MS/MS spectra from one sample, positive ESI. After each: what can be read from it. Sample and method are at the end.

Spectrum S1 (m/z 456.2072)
High (> 33 %): 318.1548 [C14H24NO7+] 420.1866 [C18H30NO10+] 438.1971 [C18H32NO11+]. Mid (8–33 %): 174.0762 [C7H12NO4+] 212.1282 [C11H18NO3+] 230.1388 [C11H20NO4+] 258.1337 [C12H20NO5+] 272.1491 [C13H22NO5+] 276.1442 [C12H22NO6+] 290.1600 [C13H24NO6+] 300.1439 342.1550 [C16H24NO7+] 374.1811 [C17H28NO8+] 392.1917 [C17H30NO9+] 402.1762 [C18H28NO9+] 410.2023 [C17H32NO10+] 421.1902. Low (≤ 8 %): 132.1019 [C6H14NO2+] 210.1123 [C11H16NO3+] 248.1493 305.1107 360.1650 [C16H26NO8+] 372.1653 [C17H26NO8+] 384.1655 393.1946 403.1794 439.2007 456.2087 [C18H34NO12+ (precursor)].
Result: C18H34NO12+; most likely C18H33NO12 as [M+H]+. No structure assigned. (p = 0.81). Retention time: 0.6 min.
Possible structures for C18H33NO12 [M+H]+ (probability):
- 0.08 CC(C)CC(NCC1(O)OCC(O)C(OC2OC(CO)C(O)C(O)C2O)C1O)C(=O)O
- 0.04 CCC(C)C(C(=O)O)N(CC1(O)OCC(O)C(O)C1O)CC1(O)OCC(O)C(O)C1O (in silico)
- 0.88 something else

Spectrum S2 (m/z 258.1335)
High (> 33 %): 212.1281 [C11H18NO3+] 234.9517 258.1337 [C12H20NO5+ (precursor)]. Mid (8–33 %): 112.0394 [C5H6NO2+] 132.9583 143.0576 146.9740 155.9743 164.1073 [C10H14NO+] 168.1019 [C9H14NO2+] 174.9689 182.1175 [C10H16NO2+] 210.1126 [C11H16NO3+] 240.0115. Low (≤ 8 %): 111.0804 [C7H11O+] 123.0804 [C8H11O+] 137.0960 [C9H13O+] 153.0910 [C9H13O2+] 156.0656 [C7H10NO3+] 181.0862 [C10H13O3+] 194.1174 [C11H16NO2+] 194.9431 197.9847 198.9850 217.9595 222.0002 227.9959 234.9897.
Result: The ion is C12H20NO5+. This ion alone may not settle the call. (p = 0.95). Retention time: 0.6 min.

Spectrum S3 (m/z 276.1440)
High (> 33 %): 230.1387 [C11H20NO4+] 276.1442 [C12H22NO6+ (precursor)]. Mid (8–33 %): 132.1019 [C6H14NO2+] 144.1019 [C7H14NO2+] 212.1280 [C11H18NO3+] 248.1493 [C11H22NO5+] 258.1336 [C12H20NO5+]. Low (≤ 8 %): 116.1070 [C6H14NO+] 127.0389 128.1070 [C7H14NO+] 143.0577 161.0683 164.1070 [C10H14NO+] 210.1126 [C11H16NO3+] 231.1423 249.1530 259.1370.
Result: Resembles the [M+H-H2O]+ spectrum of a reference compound (CCC(C)C(NC(=O)C(O)C(O)C(O)C(O)C=O)C(=O)O, m/z 290.1234); the precursor differs by +H2 -O. That gives C12H22NO6+. The scaffold is a hypothesis. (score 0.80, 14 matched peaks). Retention time: 0.7 min.

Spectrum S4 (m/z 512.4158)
High (> 33 %): 133.0860 [C6H13O3+] 327.2015 [C14H31O8+]. Mid (8–33 %): 123.0805 [C8H11O+] 177.1122 [C8H17O4+] 328.2052. Low (≤ 8 %): 109.0647 109.1011 [C8H13+] 113.0597 [C6H9O2+] 123.0415 130.0862 131.0700 135.0799 137.0958 165.0907 169.0858 181.0840 195.1225 209.0787 221.1385 239.1489 [C10H23O6+] 283.1751 [C12H27O7+] 314.8811.
Result: C26H58NO8+; most likely C26H54O8 as [M+NH4]+. No structure assigned. Class: Organooxygen compounds. (p = 0.94). Retention time: 7.8 min.
Possible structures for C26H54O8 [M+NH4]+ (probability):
- 0.38 Dodecylheptaglycol, CCCCCCCCCCCCOCCOCCOCCOCCOCCOCCOCCO
- 0.04 CCCCCCCCCCC(C)OCCOCCOCCOCCOCCOCCOCCO (in silico)
- 0.04 CCCCCCCC(CCCC)OCCOCCOCCOCCOCCOCCOCCO
- 0.54 something else

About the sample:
Species: Mus musculus
Instrument: Q Exactive
Study design: Primary mouse neuronal cultures were fractionated by C18 reversed-phase chromatography and the collected fractions analysed by untargeted LC-MS/MS.
Preparation in this study: Culture extracted with methanol-water (1:1), fractionated by C18 reversed-phase chromatography; fractions analysed on Q Exactive, ESI positive, C18 column, sulfadimethoxine internal standard.
Run details: method: Q Exactive, C18 reverse phase, ESI positive, data-dependent MS/MS; extract: methanol-water (1:1), C18 fractions; material: primary neuronal culture
Project: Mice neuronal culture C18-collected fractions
